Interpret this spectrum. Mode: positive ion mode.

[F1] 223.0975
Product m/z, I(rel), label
95.0861, 5, C7H11+
107.0860, 5, C8H11+
149.0235, 100, C8H5O3+
149.0963, 5, C10H13O+
150.0269, 8, 
163.0755, 5, C10H11O2+
163.1119, 7, 
181.1225, 33, 
221.1172, 5, 
223.0966, 6, C12H15O4+ (precursor)
Result: Ion C12H15O4+, likely [M+H]+ of C12H14O4; structure open. Class: Benzene and substituted derivatives. Retention 7.9 min.
Ranked candidates for C12H14O4 [M+H]+: Monobutyl phthalate, CCCCOC(=O)c1ccccc1C(=O)O, p=0.32; Diethyl phthalate, CCOC(=O)c1ccccc1C(=O)OCC, p=0.11; something else, p=0.57

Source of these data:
Listed for the study as a whole: Synechococcus, environmental samples
Mass spectrometer: Q Exactive HF-X
Preparation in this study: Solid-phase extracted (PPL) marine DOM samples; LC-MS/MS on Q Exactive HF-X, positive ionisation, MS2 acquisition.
This injection: method: positive mode, MS2, Q Exactive HF-X
Title: DOM Interlab-LCMS 2021 - lab 18
